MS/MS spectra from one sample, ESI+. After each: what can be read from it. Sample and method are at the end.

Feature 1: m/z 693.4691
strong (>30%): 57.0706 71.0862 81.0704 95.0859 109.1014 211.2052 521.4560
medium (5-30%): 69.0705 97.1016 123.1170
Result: Ion C36H70O10P+, likely [M+H]+ of C36H69O10P; structure open. Likely class: Glycerophospholipids. It comes off at 1178 s.
Peaks:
- m/z 521.4560 C33H61O4+ (C3H9O6P lost)
- m/z 211.2052 C14H27O+
- m/z 123.1170 C9H15+
- m/z 109.1014 C8H13+
- m/z 97.1016 C7H13+
- m/z 95.0859 C7H11+
- m/z 81.0704 C6H9+
- m/z 71.0862 C5H11+
- m/z 69.0705 C5H9+
- m/z 57.0706 C4H9+

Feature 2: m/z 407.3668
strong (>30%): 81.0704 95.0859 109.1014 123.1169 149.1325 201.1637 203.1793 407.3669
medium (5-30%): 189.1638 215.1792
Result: Ion formula C30H47+; adduct and structure open. It comes off at 1184 s.
Peaks:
- m/z 407.3669 C30H47+ precursor
- m/z 215.1792 C16H23+ (C14H24 lost)
- m/z 203.1793 C15H23+
- m/z 201.1637 C15H21+
- m/z 189.1638 C14H21+
- m/z 149.1325 C11H17+
- m/z 123.1169 C9H15+
- m/z 109.1014 C8H13+
- m/z 95.0859 C7H11+
- m/z 81.0704 C6H9+

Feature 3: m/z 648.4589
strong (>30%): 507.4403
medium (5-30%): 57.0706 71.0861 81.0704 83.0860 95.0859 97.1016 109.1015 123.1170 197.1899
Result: Level 3: PE 29:1 | C34H66NO8P | [M+H]+. It comes off at 1187 s.
Peaks:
- m/z 507.4403 C32H59O4+ (C2H8NO4P lost)
- m/z 197.1899 C13H25O+
- m/z 123.1170 C9H15+
- m/z 109.1015 C8H13+
- m/z 97.1016 C7H13+
- m/z 95.0859 C7H11+
- m/z 83.0860 C6H11+
- m/z 81.0704 C6H9+
- m/z 71.0861 C5H11+
- m/z 57.0706 C4H9+

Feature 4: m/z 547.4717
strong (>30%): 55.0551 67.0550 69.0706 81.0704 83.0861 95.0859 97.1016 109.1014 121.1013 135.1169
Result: Ion C35H63O4+, likely [M+H-H2O]+ of C35H64O5; structure open. It comes off at 1188 s.
Peaks:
- m/z 135.1169 C10H15+
- m/z 121.1013 C9H13+
- m/z 109.1014 C8H13+
- m/z 97.1016 C7H13+
- m/z 95.0859 C7H11+
- m/z 83.0861 C6H11+
- m/z 81.0704 C6H9+
- m/z 69.0706 C5H9+
- m/z 67.0550 C5H7+
- m/z 55.0551 C4H7+

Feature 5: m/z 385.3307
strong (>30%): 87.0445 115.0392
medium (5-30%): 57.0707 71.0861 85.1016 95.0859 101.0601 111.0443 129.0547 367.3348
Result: Ion C23H45O4+, likely [M+H]+ of C23H44O4; structure open. It comes off at 1191 s.
Peaks:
- m/z 129.0547 C6H9O3+
- m/z 115.0392 C5H7O3+
- m/z 111.0443 C6H7O2+
- m/z 101.0601 C5H9O2+
- m/z 95.0859 C7H11+
- m/z 87.0445 C4H7O2+
- m/z 85.1016 C6H13+
- m/z 71.0861 C5H11+
- m/z 57.0707 C4H9+

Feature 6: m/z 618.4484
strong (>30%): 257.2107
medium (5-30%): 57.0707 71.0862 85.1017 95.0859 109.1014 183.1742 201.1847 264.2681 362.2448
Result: Ion formula C33H65NO7P+; adduct and structure open. It comes off at 1191 s.
Peaks:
- m/z 257.2107 C15H29O3+
- m/z 201.1847 C12H25O2+
- m/z 183.1742 C12H23O+
- m/z 109.1014 C8H13+
- m/z 95.0859 C7H11+
- m/z 85.1017 C6H13+
- m/z 71.0862 C5H11+
- m/z 57.0707 C4H9+

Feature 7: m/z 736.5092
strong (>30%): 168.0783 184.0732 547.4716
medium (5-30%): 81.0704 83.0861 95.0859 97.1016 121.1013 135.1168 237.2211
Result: PG 32:2, C38H71O10P, [M+NH4]+; phosphatidylglycerol (or its isomer BMP) by its class-specific fragments. It comes off at 1191 s.
Peaks:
- m/z 547.4716 C35H63O4+ (C3H12NO6P lost)
- m/z 237.2211 C16H29O+
- m/z 168.0783 C5H15NO3P+
- m/z 135.1168 C10H15+
- m/z 121.1013 C9H13+
- m/z 97.1016 C7H13+
- m/z 95.0859 C7H11+
- m/z 83.0861 C6H11+
- m/z 81.0704 C6H9+

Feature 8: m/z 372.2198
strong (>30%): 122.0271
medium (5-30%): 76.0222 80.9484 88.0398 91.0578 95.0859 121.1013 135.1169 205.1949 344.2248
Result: Ion formula C19H34NO4S+; adduct and structure open. It comes off at 1191 s.
Peaks:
- m/z 205.1949 C15H25+ (C4H9NO4S lost)
- m/z 135.1169 C10H15+
- m/z 122.0271 C3H8NO2S+
- m/z 121.1013 C9H13+
- m/z 95.0859 C7H11+
- m/z 91.0578 C4H11S+
- m/z 88.0398 C3H6NO2+
- m/z 76.0222 C2H6NS+

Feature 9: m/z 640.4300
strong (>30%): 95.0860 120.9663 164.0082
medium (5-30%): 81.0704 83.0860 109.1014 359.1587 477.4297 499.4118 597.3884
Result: Ion C33H64NNaO7P+, likely [M+Na]+ of C33H64NO7P; structure open. Likely class: Glycerophospholipids. It comes off at 1194 s.
Peaks:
- m/z 499.4118 C31H56NaO3+ (C2H8NO4P lost)
- m/z 477.4297 C29H58NaO3+ (C4H6NO4P lost)
- m/z 164.0082 C2H8NNaO4P+
- m/z 109.1014 C8H13+
- m/z 95.0860 C7H11+
- m/z 83.0860 C6H11+
- m/z 81.0704 C6H9+

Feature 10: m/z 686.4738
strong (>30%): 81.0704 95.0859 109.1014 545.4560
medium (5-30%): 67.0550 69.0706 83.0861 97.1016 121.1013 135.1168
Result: [M+H]+ of PE 32:3, C37H68NO8P (rule-based lipid annotation). It comes off at 1197 s.
Peaks:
- m/z 545.4560 C35H61O4+ (C2H8NO4P lost)
- m/z 135.1168 C10H15+
- m/z 121.1013 C9H13+
- m/z 109.1014 C8H13+
- m/z 97.1016 C7H13+
- m/z 95.0859 C7H11+
- m/z 83.0861 C6H11+
- m/z 81.0704 C6H9+
- m/z 69.0706 C5H9+
- m/z 67.0550 C5H7+

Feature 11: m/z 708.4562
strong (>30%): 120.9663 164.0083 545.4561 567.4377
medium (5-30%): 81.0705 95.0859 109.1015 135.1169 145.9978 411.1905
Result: Ion C37H68NNaO8P+, likely [M+Na]+ of C37H68NO8P; structure open. It comes off at 1201 s.
Peaks:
- m/z 411.1905 C19H33NaO6P+
- m/z 164.0083 C2H8NNaO4P+
- m/z 145.9978 C2H6NNaO3P+
- m/z 135.1169 C10H15+
- m/z 109.1015 C8H13+
- m/z 95.0859 C7H11+
- m/z 81.0705 C6H9+

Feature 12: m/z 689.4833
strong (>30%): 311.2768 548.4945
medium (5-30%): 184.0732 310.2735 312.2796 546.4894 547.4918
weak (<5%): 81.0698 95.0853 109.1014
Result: No annotation. It comes off at 1204 s.

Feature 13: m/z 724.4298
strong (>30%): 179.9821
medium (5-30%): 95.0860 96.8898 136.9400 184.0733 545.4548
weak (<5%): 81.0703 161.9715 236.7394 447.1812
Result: Unknown. It comes off at 1204 s.

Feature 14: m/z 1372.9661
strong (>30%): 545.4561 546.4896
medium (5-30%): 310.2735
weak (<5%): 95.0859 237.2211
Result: Unknown. It comes off at 1205 s.

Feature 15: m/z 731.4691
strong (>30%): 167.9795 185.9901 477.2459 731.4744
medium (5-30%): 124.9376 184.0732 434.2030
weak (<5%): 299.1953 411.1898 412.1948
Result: No annotation. It comes off at 1207 s.

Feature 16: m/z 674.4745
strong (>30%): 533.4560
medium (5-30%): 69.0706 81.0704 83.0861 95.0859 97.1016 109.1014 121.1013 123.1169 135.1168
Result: [M+H]+ of PE 31:2, C36H68NO8P (rule-based lipid annotation). It comes off at 1211 s.
Peaks:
- m/z 533.4560 C34H61O4+ (C2H8NO4P lost)
- m/z 135.1168 C10H15+
- m/z 123.1169 C9H15+
- m/z 121.1013 C9H13+
- m/z 109.1014 C8H13+
- m/z 97.1016 C7H13+
- m/z 95.0859 C7H11+
- m/z 83.0861 C6H11+
- m/z 81.0704 C6H9+
- m/z 69.0706 C5H9+

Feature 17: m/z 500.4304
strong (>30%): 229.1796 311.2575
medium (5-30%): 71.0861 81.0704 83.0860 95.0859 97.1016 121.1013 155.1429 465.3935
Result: Lipid: DG 10:0_16:1 (C29H54O5, [M+NH4]+). It comes off at 1211 s.
Peaks:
- m/z 465.3935 C29H53O4+ (H2O + NH3 lost)
- m/z 229.1796 C13H25O3+
- m/z 155.1429 C10H19O+
- m/z 121.1013 C9H13+
- m/z 97.1016 C7H13+
- m/z 95.0859 C7H11+
- m/z 83.0860 C6H11+
- m/z 81.0704 C6H9+
- m/z 71.0861 C5H11+

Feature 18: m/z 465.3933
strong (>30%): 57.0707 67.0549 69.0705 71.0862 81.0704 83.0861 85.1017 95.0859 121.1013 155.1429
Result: Ion C29H53O4+, likely [M+H-H2O]+ of C29H54O5; structure open. Likely class: Glycerolipids. It comes off at 1211 s.
Peaks:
- m/z 155.1429 C10H19O+
- m/z 121.1013 C9H13+
- m/z 95.0859 C7H11+
- m/z 85.1017 C6H13+
- m/z 83.0861 C6H11+
- m/z 81.0704 C6H9+
- m/z 71.0862 C5H11+
- m/z 69.0705 C5H9+
- m/z 67.0549 C5H7+
- m/z 57.0707 C4H9+

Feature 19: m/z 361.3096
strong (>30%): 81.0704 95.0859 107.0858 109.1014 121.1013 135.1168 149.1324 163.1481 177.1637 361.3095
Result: Ion formula C24H41O2+; adduct and structure open. Likely class: Fatty Acyls. It comes off at 1211 s.
Peaks:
- m/z 361.3095 C24H41O2+ precursor
- m/z 177.1637 C13H21+ (C11H20O2 lost)
- m/z 163.1481 C12H19+ (C12H22O2 lost)
- m/z 149.1324 C11H17+
- m/z 135.1168 C10H15+
- m/z 121.1013 C9H13+
- m/z 109.1014 C8H13+
- m/z 107.0858 C8H11+
- m/z 95.0859 C7H11+
- m/z 81.0704 C6H9+

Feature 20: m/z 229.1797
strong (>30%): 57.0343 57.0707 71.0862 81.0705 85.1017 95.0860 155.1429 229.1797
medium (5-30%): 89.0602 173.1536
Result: Ion formula C13H25O3+; adduct and structure open. Possibly an in-source product of scan 17. It comes off at 1211 s.
Peaks:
- m/z 229.1797 C13H25O3+ precursor
- m/z 173.1536 C10H21O2+ (C3H4O lost)
- m/z 155.1429 C10H19O+ (C3H6O2 lost)
- m/z 95.0860 C7H11+ (C6H14O3 lost)
- m/z 85.1017 C6H13+ (C7H12O3 lost)
- m/z 81.0705 C6H9+ (C7H16O3 lost)
- m/z 71.0862 C5H11+ (C8H14O3 lost)
- m/z 57.0707 C4H9+ (C9H16O3 lost)
- m/z 57.0343 C3H5O+ (C10H20O2 lost)

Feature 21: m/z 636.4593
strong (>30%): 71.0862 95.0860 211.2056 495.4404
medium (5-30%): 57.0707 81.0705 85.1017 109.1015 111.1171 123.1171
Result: Lipid: PE 28:0 (C33H66NO8P, [M+H]+). It comes off at 1214 s.
Peaks:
- m/z 495.4404 C31H59O4+ (C2H8NO4P lost)
- m/z 211.2056 C14H27O+
- m/z 123.1171 C9H15+
- m/z 111.1171 C8H15+
- m/z 109.1015 C8H13+
- m/z 95.0860 C7H11+
- m/z 85.1017 C6H13+
- m/z 81.0705 C6H9+
- m/z 71.0862 C5H11+
- m/z 57.0707 C4H9+

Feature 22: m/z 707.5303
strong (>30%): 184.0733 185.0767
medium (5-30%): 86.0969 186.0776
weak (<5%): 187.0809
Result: Unassigned. It comes off at 1217 s.

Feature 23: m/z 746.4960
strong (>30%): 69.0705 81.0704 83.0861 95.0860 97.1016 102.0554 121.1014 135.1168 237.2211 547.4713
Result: Ion C39H73NO10P+, likely [M+H]+ of C39H72NO10P; structure open. It comes off at 1217 s.
Peaks:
- m/z 237.2211 C16H29O+
- m/z 135.1168 C10H15+
- m/z 121.1014 C9H13+
- m/z 102.0554 C4H8NO2+
- m/z 97.1016 C7H13+
- m/z 95.0860 C7H11+
- m/z 83.0861 C6H11+
- m/z 81.0704 C6H9+
- m/z 69.0705 C5H9+
Candidates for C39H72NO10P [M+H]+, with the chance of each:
- CCCCCCC=CCCCCCCCC(=O)OCC(COP(=O)(O)OCC(N)C(=O)OC)OC(=O)CCCCCCCC=CCCCCCC (in silico) 0.08
- CCCCCCC=CCCCCCCCC(=O)OCC(COP(=O)(O)OCCNCC(=O)O)OC(=O)CCCCCCCC=CCCCCCC (in silico) 0.07
- other 0.85

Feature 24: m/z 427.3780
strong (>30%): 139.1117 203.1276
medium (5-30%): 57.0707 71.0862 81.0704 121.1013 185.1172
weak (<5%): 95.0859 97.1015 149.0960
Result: Ion C26H51O4+, likely [M+H]+ of C26H50O4; structure open. It comes off at 1218 s.
Peaks:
- m/z 203.1276 C10H19O4+
- m/z 185.1172 C10H17O3+
- m/z 139.1117 C9H15O+
- m/z 121.1013 C9H13+
- m/z 81.0704 C6H9+
- m/z 71.0862 C5H11+
- m/z 57.0707 C4H9+
Candidates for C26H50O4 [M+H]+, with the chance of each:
- bis (2ethylhexyl) sebacate, CCCCC(CC)COC(=O)CCCCCCCCC(=O)OCC(CC)CCCC 0.11
- Dioctyl sebacate, CCCCCCCCOC(=O)CCCCCCCCC(=O)OCCCCCCCC 0.08
- other 0.81

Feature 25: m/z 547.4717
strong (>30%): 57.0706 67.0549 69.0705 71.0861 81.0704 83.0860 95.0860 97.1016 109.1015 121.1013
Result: Ion formula C35H63O4+; adduct and structure open. May be an in-source fragment of scan 23. It comes off at 1220 s.
Peaks:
- m/z 121.1013 C9H13+
- m/z 109.1015 C8H13+
- m/z 97.1016 C7H13+
- m/z 95.0860 C7H11+
- m/z 83.0860 C6H11+
- m/z 81.0704 C6H9+
- m/z 71.0861 C5H11+
- m/z 69.0705 C5H9+
- m/z 67.0549 C5H7+
- m/z 57.0706 C4H9+

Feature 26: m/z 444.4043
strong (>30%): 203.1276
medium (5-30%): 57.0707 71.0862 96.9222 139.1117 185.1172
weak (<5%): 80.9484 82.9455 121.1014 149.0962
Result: Ion C26H54NO4+, likely [M+NH4]+ of C26H50O4; structure open. It comes off at 1221 s.
Peaks:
- m/z 203.1276 C10H19O4+
- m/z 185.1172 C10H17O3+
- m/z 139.1117 C9H15O+
- m/z 121.1014 C9H13+
- m/z 71.0862 C5H11+
- m/z 57.0707 C4H9+
Candidates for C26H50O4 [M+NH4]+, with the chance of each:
- bis (2ethylhexyl) sebacate, CCCCC(CC)COC(=O)CCCCCCCCC(=O)OCC(CC)CCCC 0.22
- Dioctyl sebacate, CCCCCCCCOC(=O)CCCCCCCCC(=O)OCCCCCCCC 0.08
- other 0.70

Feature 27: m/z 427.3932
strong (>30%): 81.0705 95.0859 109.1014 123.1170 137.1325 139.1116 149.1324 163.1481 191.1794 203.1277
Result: Ion C30H51O+, likely [M+H]+ of C30H50O; structure open. Likely class: Prenol lipids. It comes off at 1228 s.
Peaks:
- m/z 191.1794 C14H23+
- m/z 163.1481 C12H19+
- m/z 149.1324 C11H17+
- m/z 139.1116 C9H15O+
- m/z 137.1325 C10H17+
- m/z 123.1170 C9H15+
- m/z 109.1014 C8H13+
- m/z 95.0859 C7H11+
- m/z 81.0705 C6H9+
Candidates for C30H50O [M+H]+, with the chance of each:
- Friedelin, CC1C(=O)CCC2C1(C)CCC1C2(C)CCC2(C)C3CC(C)(C)CCC3(C)CCC12C 0.48
- Germanicol, CC1(C)C=C2C3CCC4C5(C)CCC(O)C(C)(C)C5CCC4(C)C3(C)CCC2(C)CC1 0.08
- CC1C(=O)CCC2C1(C)CCC1(C)C3(C)CCC4(C)CCC(C)(C)CC4C3CCC21C 0.05
- CC1CC(C)(C)CC2C1CCC1(C)C3CCC4(C)C(C)C(=O)CCC4C3(C)CCC21C 0.03
- other 0.36

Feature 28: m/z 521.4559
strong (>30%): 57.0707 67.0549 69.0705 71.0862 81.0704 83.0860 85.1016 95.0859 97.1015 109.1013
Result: Ion C33H61O4+, likely [M+H-H2O]+ of C33H62O5; structure open. It comes off at 1231 s.
Peaks:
- m/z 109.1013 C8H13+
- m/z 97.1015 C7H13+
- m/z 95.0859 C7H11+
- m/z 85.1016 C6H13+
- m/z 83.0860 C6H11+
- m/z 81.0704 C6H9+
- m/z 71.0862 C5H11+
- m/z 69.0705 C5H9+
- m/z 67.0549 C5H7+
- m/z 57.0707 C4H9+

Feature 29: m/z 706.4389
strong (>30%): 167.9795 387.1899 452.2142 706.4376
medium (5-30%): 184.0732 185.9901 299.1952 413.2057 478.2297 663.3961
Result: Unassigned. It comes off at 1237 s.

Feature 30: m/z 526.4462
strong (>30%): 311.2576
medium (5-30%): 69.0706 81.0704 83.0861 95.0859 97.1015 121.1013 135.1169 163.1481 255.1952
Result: Lipid: DG 12:1_16:1 (C31H56O5, [M+NH4]+). It comes off at 1247 s.
Peaks:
- m/z 255.1952 C15H27O3+
- m/z 163.1481 C12H19+
- m/z 135.1169 C10H15+
- m/z 121.1013 C9H13+
- m/z 97.1015 C7H13+
- m/z 95.0859 C7H11+
- m/z 83.0861 C6H11+
- m/z 81.0704 C6H9+
- m/z 69.0706 C5H9+

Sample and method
Organism listed for the study: Bathymodiolus antarcticus|1684310
Mass spectrometer: Q Exactive
Preparation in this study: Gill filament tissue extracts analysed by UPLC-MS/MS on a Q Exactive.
Material: gill filament
Dataset: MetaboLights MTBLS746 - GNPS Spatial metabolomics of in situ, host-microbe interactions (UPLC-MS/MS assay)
Keywords: GNPS Metabolomics MetaboLights
Repository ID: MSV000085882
